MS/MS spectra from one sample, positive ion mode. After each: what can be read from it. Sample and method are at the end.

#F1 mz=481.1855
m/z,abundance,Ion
122.0365,9.7,
137.0597,100.0,C8H9O2+
167.0705,6.8,C9H11O3+
265.0857,11.1,C17H13O3+
285.1123,5.8,C17H17O4+
297.1118,12.3,C18H17O4+
315.1227,12.3,C18H19O5+
319.0449,7.8,C15H11O8+
330.1096,6.1,
383.1488,15.8,C22H23O6+
ID: The ion is C27H29O8+. CE 27.5.

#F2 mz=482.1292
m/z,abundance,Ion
123.0443,100.0,C7H7O2+
165.0181,34.1,C8H5O4+
177.0175,11.4,C9H5O4+
183.0287,20.3,C8H7O5+
223.0234,13.8,C10H7O6+
233.0446,17.2,C12H9O5+
295.0446,12.3,C13H11O8+
297.0607,17.4,C13H13O8+
313.0552,78.4,C13H13O9+
447.0916,16.2,C21H19O11+
ID: Ion C21H24NO12+, likely [M+NH4]+ of C21H20O12; structure open. Likely class: Flavonoids. CE 27.5.

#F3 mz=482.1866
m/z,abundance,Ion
69.0342,17.5,C4H5O+
81.0341,15.0,C5H5O+
85.0290,100.0,C4H5O2+
97.0288,25.1,C5H5O2+
109.0287,73.2,C6H5O2+
127.0392,23.4,C6H7O3+
141.0546,59.9,C7H9O3+
145.0495,46.2,C6H9O4+
163.0599,9.4,C6H11O5+
277.0340,10.9,
ID: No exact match. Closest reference: Orcinol gentiobioside, Cc1cc(O)cc(OC2OC(COC3OC(CO)C(O)C(O)C3O)C(O)C(O)C2O)c1 ([M+NH4]+ 466.1919), shifted by +15.9949 (+O). That gives C19H28O13 ([M+NH4]+). Treat the relationship as a lead only. CE 27.5.

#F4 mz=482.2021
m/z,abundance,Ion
105.0702,12.7,C8H9+
133.0649,11.4,C9H9O+
137.0598,39.0,C8H9O2+
161.0598,41.9,C10H9O2+
167.0704,18.0,C9H11O3+
193.0859,12.1,C11H13O3+
231.1022,12.8,C14H15O3+
267.1016,13.4,
285.1119,100.0,C17H17O4+
303.1225,27.0,C17H19O5+
ID: Ion C23H32NO10+, likely [M+NH4]+ of C23H28O10; structure open. CE 27.5.

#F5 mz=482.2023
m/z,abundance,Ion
85.0291,13.8,C4H5O2+
105.0704,9.1,C8H9+
115.0545,11.0,C9H7+
137.0598,20.7,C8H9O2+
151.0390,9.5,C8H7O3+
161.0598,43.9,C10H9O2+
235.0753,10.3,C16H11O2+
267.1020,11.9,
285.1122,100.0,C17H17O4+
303.1230,27.6,C17H19O5+
ID: Ion C23H32NO10+, likely [M+NH4]+ of C23H28O10; structure open. CE 27.5.

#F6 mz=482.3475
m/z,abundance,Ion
67.0551,54.1,C5H7+
81.0706,80.7,C6H9+
93.0705,74.2,C7H9+
95.0861,100.0,C7H11+
105.0703,54.1,C8H9+
107.0860,83.0,C8H11+
119.0859,68.4,C9H11+
121.1015,80.5,C9H13+
135.1170,57.4,C10H15+
191.1795,74.0,C14H23+
ID: Ion C27H48NO6+, likely [M+NH4]+ of C27H44O6; structure open. CE 27.5.

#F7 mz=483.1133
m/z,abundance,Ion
81.0342,6.9,C5H5O+
97.0288,7.2,C5H5O2+
109.0286,5.0,C6H5O2+
127.0391,9.8,C6H7O3+
143.0337,5.2,C6H7O4+
151.0388,10.5,C8H7O3+
153.0182,100.0,C7H5O4+
169.0495,25.0,C8H9O4+
171.0288,9.7,C7H7O5+
297.0607,8.5,C13H13O8+
ID: Ion C21H23O13+, likely [M+H]+ of C21H22O13; structure open. CE 27.5.

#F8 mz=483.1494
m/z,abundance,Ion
81.0341,10.5,C5H5O+
111.0442,8.2,C6H7O2+
137.0234,100.0,C7H5O3+
137.0594,10.0,C8H9O2+
151.0391,23.5,C8H7O3+
153.0182,33.6,C7H5O4+
155.0337,13.8,C7H7O4+
185.0814,6.1,C9H13O4+
231.1019,8.6,C14H15O3+
281.0648,7.4,
ID: Ion C22H27O12+, likely [M+H]+ of C22H26O12; structure open. Likely class: Organooxygen compounds. CE 27.5.

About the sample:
Source given for the study: Callistemon rigidus
Acquired on: Q Exactive
Dataset: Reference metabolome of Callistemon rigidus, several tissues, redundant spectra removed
